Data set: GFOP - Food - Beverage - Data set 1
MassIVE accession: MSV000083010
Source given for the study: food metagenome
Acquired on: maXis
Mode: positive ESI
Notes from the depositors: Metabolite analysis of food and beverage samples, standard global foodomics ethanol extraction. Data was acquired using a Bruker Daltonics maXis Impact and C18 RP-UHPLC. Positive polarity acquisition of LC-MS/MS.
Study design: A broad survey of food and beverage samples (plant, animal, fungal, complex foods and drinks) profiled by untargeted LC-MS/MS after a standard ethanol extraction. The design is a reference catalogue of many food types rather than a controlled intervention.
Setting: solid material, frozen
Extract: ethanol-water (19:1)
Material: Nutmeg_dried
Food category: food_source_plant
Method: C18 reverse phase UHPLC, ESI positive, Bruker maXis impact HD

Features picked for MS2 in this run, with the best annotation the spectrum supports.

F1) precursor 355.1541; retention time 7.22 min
193.0856:100[C11H13O3+] 165.0908:43[C10H13O2+] 133.0645:39[C9H9O+] 150.0670:22[C9H10O2+•] 118.0410:18[C8H6O+•] 105.0695:12[C8H9+] 124.0512:11[C7H8O2+•] 161.0594:11[C10H9O2+] 151.0746:9[C9H11O2+] 194.0892:9 135.0795:9[C9H11O+] 103.0539:8[C8H7+] 134.0709:7 135.0438:7[C8H7O2+] 147.0435:7[C9H7O2+] 131.0489:5[C9H7O+] 162.0668:5 166.0942:4 119.0476:4 149.0593:4 137.0591:4 122.0719:3 163.0747:2 353.1377:2 120.0562:2 121.0643:2
Interpretation: Ion formula C21H23O5+; adduct and structure open.
Ranked candidates for C21H24O6 [M+H-H2O]+: C=CCc1cc(OC)c(OC(C)C(O)c2ccc3c(c2)OCO3)c(OC)c1 39%; other 61%

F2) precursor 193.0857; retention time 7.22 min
118.0409:100[C8H6O+•] 133.0643:67[C9H9O+ (loss of C2H4O2)] 121.0646:58[C8H9O+ (loss of C3H4O2)] 107.0490:54[C7H7O+ (loss of C4H6O2)] 135.0438:52[C8H7O2+ (loss of C3H6O)] 91.0541:50[C7H7+] 103.0540:49[C8H7+ (loss of C3H6O3)] 119.0482:43[C8H7O+ (loss of C3H6O2)] 150.0676:40[C9H10O2+•] 105.0440:36 105.0701:36[C8H9+ (loss of C3H4O3)] 90.0462:34[C7H6+•] 134.0717:24[C9H10O+•] 79.0540:24[C6H7+] 122.0717:22[C8H10O+•] 149.0582:21 115.0538:20[C9H7+ (loss of C2H6O3)] 95.0491:20[C6H7O+ (loss of C5H6O2)] 109.0279:18[C6H5O2+ (loss of C5H8O)] 120.0560:17[C8H8O+•] 131.0492:15[C9H7O+ (loss of C2H6O2)] 104.0613:13[C8H8+•] 92.0609:11 147.0439:11[C9H7O2+ (loss of C2H6O)] 77.0387:10[C6H5+] 124.0510:10 135.0792:10 89.0385:10[C7H5+] 136.0490:8 161.0578:8 151.0742:8[C9H11O2+ (loss of C2H2O)] 165.0903:8[C10H13O2+ (loss of CO)] 137.0579:7 108.0563:7 102.0462:7 109.0649:5[C7H9O+ (loss of C4H4O2)]
Interpretation: Ion formula C11H13O3+; adduct and structure open. Possibly formed in the source.

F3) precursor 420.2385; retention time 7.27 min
209.1171:100[C12H17O3+] 181.0855:17[C10H13O3+] 194.0936:16[C11H14O3+•] 210.1205:14 178.0988:13[C11H14O2+•] 168.0779:7 177.0908:3[C11H13O2+] 179.0698:3[C10H11O3+] 195.0976:2 179.1039:2 162.0679:2
Interpretation: Level 3: related to the [M+NH4]+ ion of 3-[3-methoxy-4-[1-(3,4,5-trimethoxyphenyl)propan-2-yloxy]phenyl]prop-2-en-1-ol, COc1cc(C=CCO)ccc1OC(C)Cc1cc(OC)c(OC)c(OC)c1, with +CH2 (+14.0157 Da). Formula C23H30O6, [M+NH4]+. Suggests one more CH2 (methylated form or homolog).

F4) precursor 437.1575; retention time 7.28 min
193.0859:100[C11H13O3+] 165.0908:16[C10H13O2+] 194.0894:16 133.0652:10[C9H9O+] 150.0681:5 161.0590:4 105.0702:4 118.0409:4 151.0754:4 124.0534:3 377.1345:3 195.0909:3 216.0746:3 166.0950:2
Interpretation: Ion formula C23H26NaO7+; adduct and structure open. Likely class: Benzene and substituted derivatives.

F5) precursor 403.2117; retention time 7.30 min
209.1170:100[C12H17O3+] 181.0862:21[C10H13O3+] 194.0938:18[C11H14O3+•] 178.0985:15[C11H14O2+•] 210.1198:14 193.0866:10[C11H13O3+] 168.0774:9 165.0901:8[C10H13O2+] 163.0747:6[C10H11O2+] 179.0709:6[C10H11O3+] 165.0548:5[C9H9O3+] 162.0670:4 195.0986:4 135.0813:3 177.0904:3[C11H13O2+] 133.0645:3[C9H9O+] 179.1037:3 151.0737:3 166.0615:3 182.0892:2
Interpretation: Level 3: related to the [M+H]+ ion of 3-[3-methoxy-4-[1-(3,4,5-trimethoxyphenyl)propan-2-yloxy]phenyl]prop-2-en-1-ol, COc1cc(C=CCO)ccc1OC(C)Cc1cc(OC)c(OC)c(OC)c1, with +CH2 (+14.0157 Da). Formula C23H30O6, [M+H]+. Likely change: one more CH2 (methylated form or homolog).

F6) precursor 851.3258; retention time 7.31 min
193.0859:100[C11H13O3+] 437.1570:76[C23H26NaO7+] 377.1364:47 438.1606:22 194.0894:13 378.1390:11 209.1164:4[C12H17O3+] 439.1640:3 215.0668:3 195.0967:3 216.0753:2 355.1542:2
Interpretation: C46H52NaO14+; most likely C23H26O7 as [2M+Na]+. No structure assigned. Another ion of the same compound would help confirm this.

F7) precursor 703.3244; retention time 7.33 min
363.1568:100[C21H24NaO4+] 364.1602:24 381.1674:23[C21H26NaO5+] 342.1777:8 382.1708:6 341.1749:5[C21H25O4+] 343.1809:4 365.1643:3
Interpretation: Ion formula C42H48NaO8+; adduct and structure open.

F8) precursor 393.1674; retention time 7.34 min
179.1074:100[C11H15O2+] 151.0755:52[C9H11O2+] 180.1098:31 209.1182:23 216.0740:20 164.0844:16 152.0796:13 194.0938:12[C11H14O3+•] 147.0801:12[C10H11O+] 382.1087:11 210.1210:8 148.0898:8 178.0987:8 393.1616:7 205.1229:6[C13H17O2+] 181.0864:6[C10H13O3+] 138.0702:6 383.1087:5 163.0771:5 223.1340:4 193.0858:4[C11H13O3+] 149.0590:4[C9H9O2+] 168.0779:4 132.0352:4 149.0921:3 165.0912:3 171.0786:3
Interpretation: C22H26NaO5+; most likely C22H26O5 as [M+Na]+. No structure assigned. Another ion of the same compound would help confirm this.

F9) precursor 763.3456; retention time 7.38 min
393.1676:100 411.1782:26 394.1711:25 372.1888:14[C20H29NaO5+•] 371.1849:11[C22H27O5+] 203.1065:8[C13H15O2+] 412.1815:7 373.1917:7 395.1764:5 204.1099:5 209.1164:3 390.1591:3 179.1062:2
Interpretation: C44H52NaO10+; most likely C22H26O5 as [2M+Na]+. No structure assigned. Another ion of the same compound would help confirm this.

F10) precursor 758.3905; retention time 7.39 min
371.1857:100[C22H27O5+] 203.1066:40[C13H15O2+] 372.1892:25 393.1679:18[C24H25O5+] 195.1013:6[C11H15O3+] 207.1014:6[C12H15O3+] 204.1100:6 411.1785:5[C24H27O6+] 181.0858:4[C10H13O3+] 188.0829:4 373.1921:4 171.0803:3 209.1163:3 163.0751:2
Interpretation: C44H56NO10+; most likely C22H26O5 as [2M+NH4]+. No structure assigned. Likely class: 2-arylbenzofuran flavonoids. Another ion of the same compound would help confirm this.

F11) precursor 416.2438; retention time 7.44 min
209.1168:100[C12H17O3+] 181.0862:34[C10H13O3+] 194.0947:21 203.1063:20[C13H15O2+] 178.0995:19[C11H14O2+•] 165.0897:11 163.0763:10 188.0789:9 168.0794:8 151.0780:8 177.0908:8[C11H13O2+] 195.0998:7 193.0857:7[C11H13O3+] 371.1852:6[C22H27O5+ (loss of C2H7N)] 207.1027:6 167.0699:5[C9H11O3+] 382.1041:5 148.0892:4 133.0670:4 166.0574:4 143.0871:3 171.0817:3 179.0774:3 149.0601:3
Interpretation: Ion formula C24H34NO5+; adduct and structure open.

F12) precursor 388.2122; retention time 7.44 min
203.1071:100[C13H15O2+] 188.0825:80[C12H12O2+•] 171.0802:54[C12H11O+] 181.0850:43[C10H13O3+] 179.1070:41[C11H15O2+] 151.0757:35[C9H11O2+] 176.0826:30[C11H12O2+•] 195.1010:29[C11H15O3+] 143.0855:26[C11H11+] 161.0961:24[C11H13O+] 207.1021:23[C12H15O3+] 177.0907:18[C11H13O2+] 192.0766:18 175.0760:16[C11H11O2+] 209.1185:16 371.1874:16 193.0848:14[C11H13O3+] 165.0903:14[C10H13O2+] 166.0631:13[C9H10O3+•] 189.0863:13 204.1100:13 163.0771:12 327.1558:11 164.0829:10[C10H12O2+•] 137.0590:10[C8H9O2+] 177.0542:10[C10H9O3+] 107.0482:10[C7H7O+] 121.0666:9 147.0801:9[C10H11O+] 138.0643:8 133.0653:8[C9H9O+] 128.0634:8 208.1087:7 161.0577:7 146.0749:7 180.0762:7
Interpretation: C22H30NO5+; most likely C22H26O5 as [M+NH4]+. No structure assigned. Likely class: 2-arylbenzofuran flavonoids.
Ranked candidates for C22H26O5 [M+NH4]+: Licarin C, CC=Cc1cc(OC)c2c(c1)C(C)C(c1cc(OC)c(OC)c(OC)c1)O2 32%; CC=Cc1cc2c(cc1OC)OC(c1cc(OC)c(OC)c(OC)c1)C2C 15%; other 53%

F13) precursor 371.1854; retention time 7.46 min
188.0828:100[C12H12O2+•] 203.1062:66[C13H15O2+] 143.0852:50[C11H11+] 181.0856:47[C10H13O3+] 171.0803:41[C12H11O+] 176.0825:34[C11H12O2+•] 195.1006:30[C11H15O3+] 193.0855:26[C11H13O3+] 166.0617:26[C9H10O3+•] 175.0753:25[C11H11O2+] 192.0778:25[C11H12O3+•] 128.0618:22[C10H8+•] 161.0605:21 161.0963:21[C11H13O+] 207.1019:20[C12H15O3+] 145.0642:20[C10H9O+] 146.0717:20[C10H10O+•] 177.0895:17 177.0547:14[C10H9O3+] 151.0751:14[C9H11O2+] 163.0749:13[C10H11O2+] 162.0658:13 189.0866:13 173.0599:10[C11H9O2+] 180.0777:10[C10H12O3+•] 147.0799:10[C10H11O+] 165.0911:10[C10H13O2+] 204.1091:10 187.0751:10[C12H11O2+] 137.0594:9[C8H9O2+] 133.0653:9[C9H9O+] 164.0814:8 327.1224:8[C19H19O5+ (loss of C3H8)] 121.0642:8[C8H9O+] 175.1119:7[C12H15O+] 172.0845:7
Interpretation: Ion formula C22H27O5+; adduct and structure open. Likely class: 2-arylbenzofuran flavonoids. Co-elutes with F12, which gives this ion as a fragment: possibly formed in the source.

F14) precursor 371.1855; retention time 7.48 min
188.0830:100[C12H12O2+•] 203.1061:68[C13H15O2+] 181.0856:56[C10H13O3+] 143.0849:52[C11H11+] 171.0798:50[C12H11O+] 193.0848:44[C11H13O3+] 195.1014:37[C11H15O3+] 176.0823:35[C11H12O2+•] 192.0781:30[C11H12O3+•] 166.0617:29[C9H10O3+•] 175.0760:29[C11H11O2+] 207.1016:28[C12H15O3+] 128.0621:27[C10H8+•] 161.0966:26[C11H13O+] 177.0907:23[C11H13O2+] 161.0593:22[C10H9O2+] 146.0724:21[C10H10O+•] 145.0655:21[C10H9O+] 165.0905:20[C10H13O2+] 133.0640:20[C9H9O+] 180.0770:19[C10H12O3+•] 162.0679:19[C10H10O2+•] 151.0754:19[C9H11O2+] 189.0874:18 163.0751:17[C10H11O2+] 177.0542:15[C10H9O3+] 107.0487:13[C7H7O+] 137.0579:13 147.0788:12 187.0755:12[C12H11O2+] 165.0547:11[C9H9O3+] 175.1112:11[C12H15O+] 208.1078:11 173.0594:10[C11H9O2+] 172.0845:10 150.0668:10[C9H10O2+•]
Interpretation: Ion formula C22H27O5+; adduct and structure open. Likely class: 2-arylbenzofuran flavonoids.

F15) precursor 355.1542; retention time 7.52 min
163.0750:100[C10H11O2+] 133.0642:64[C9H9O+] 193.0869:56 188.0825:40[C12H12O2+•] 135.0448:37[C8H7O2+] 105.0696:36[C8H9+] 162.0676:27[C10H10O2+•] 165.0912:25[C10H13O2+] 165.0548:20[C9H9O3+] 314.1135:19[C18H18O5+•] 181.0860:17[C10H13O3+] 161.0600:16[C10H9O2+] 195.1031:14 150.0699:12 176.0456:12[C10H8O3+•] 137.0603:12[C8H9O2+] 118.0416:12[C8H6O+•] 171.0817:12 151.0753:11[C9H11O2+] 135.0812:11[C9H11O+] 143.0856:10[C11H11+] 175.0764:9 103.0541:9[C8H7+] 299.0926:9 124.0533:9 134.0720:9 173.0583:8 149.0604:8[C9H9O2+] 123.0451:8 203.1083:8 128.0642:8 194.0907:7 119.0492:7[C8H7O+] 164.0801:7 179.0697:7[C10H11O3+] 187.0755:7[C12H11O2+]
Interpretation: Ion formula C21H23O5+; adduct and structure open.
Ranked candidates: CC=Cc1cc(OC)c2c(c1)C(C)C(c1cc(OC)c3c(c1)OCO3)O2 as [M+H]+ 7%; C=CCc1cc(OC)c(OC(C)C(O)c2ccc3c(c2)OCO3)c(OC)c1 as [M+H-H2O]+ 5%; other 88%

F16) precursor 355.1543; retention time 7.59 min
188.0831:100[C12H12O2+•] 165.0546:78[C9H9O3+] 143.0853:49[C11H11+] 133.0643:48[C9H9O+] 171.0804:46[C12H11O+] 203.1063:44[C13H15O2+ from *C1Oc2c(OC)cc(C=CC)cc2C1C] 179.0702:38[C10H11O3+] 176.0465:37[C10H8O3+•] 128.0616:24 161.0596:21[C10H9O2+] 191.0704:21[C11H11O3+] 175.0757:18[C11H11O2+] 145.0644:18[C10H9O+] 177.0905:16[C11H13O2+] 189.0868:14 187.0749:12 311.0906:12[C18H15O5+ (loss of C3H8)] 121.0645:12[C8H9O+] 146.0717:11[C10H10O+•] 161.0959:11[C11H13O+] 163.0750:10[C10H11O2+] 107.0487:10[C7H7O+] 326.1145:10 173.0595:10 105.0697:9[C8H9+] 137.0594:9[C8H9O2+] 265.1220:8[C18H17O2+ (loss of C3H6O3)] 172.0847:7 151.0751:7[C9H11O2+] 166.0580:7 115.0540:6 162.0658:6 177.0524:6 175.1116:6[C12H15O+] 355.1550:6[C21H23O5+ (precursor)] 193.0851:6[C11H13O3+]
Interpretation: C21H22O5, [M+H]+, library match (level 2). SMILES O(C)c1cc(C2Oc3c(OC)cc(C=CC)cc3C2C)cc2c1OCO2. Belongs to Phenylpropanoids and polyketides > 2-arylbenzofuran flavonoids.

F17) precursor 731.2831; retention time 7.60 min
377.1363:100[C21H22NaO5+] 378.1396:25 395.1468:17[C21H24NaO6+] 356.1576:10 355.1539:8[C21H23O5+] 357.1612:6 396.1495:4 203.1068:4 379.1437:3 163.0755:2 204.1102:2
Interpretation: Ion formula C42H44NaO10+; adduct and structure open.

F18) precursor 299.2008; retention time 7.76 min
201.0912:100[C13H13O2+ (loss of C7H14)] 215.1062:40[C14H15O2+ (loss of C6H12)] 137.0592:23[C8H9O2+] 203.1063:21[C13H15O2+ (loss of C7H12)] 145.0653:21[C10H9O+] 187.0757:17[C12H11O2+] 177.0903:16[C11H13O2+] 299.2003:15[C20H27O2+ (precursor)] 189.0898:15[C12H13O2+] 202.0945:13 175.0743:12[C11H11O2+] 243.1385:10[C16H19O2+ (loss of C4H8)] 133.1008:10[C10H13+] 151.0761:8[C9H11O2+] 155.0843:8 183.0794:8[C13H11O+] 229.1217:8[C15H17O2+ (loss of C5H10)] 186.0673:8 191.1058:8[C12H15O2+] 174.0679:7 109.1009:7[C8H13+] 216.1096:6 117.0698:6[C9H9+] 169.0625:6 200.0835:6 217.1216:6[C14H17O2+ (loss of C6H10)] 211.1103:5 197.0997:5 131.0485:5[C9H7O+] 162.0634:5 158.0723:4 227.1063:4[C15H15O2+ (loss of C5H12)] 172.0880:4 141.0687:4[C11H9+] 115.0553:4 149.1313:4[C11H17+]
Interpretation: Ion formula C20H27O2+; adduct and structure open.
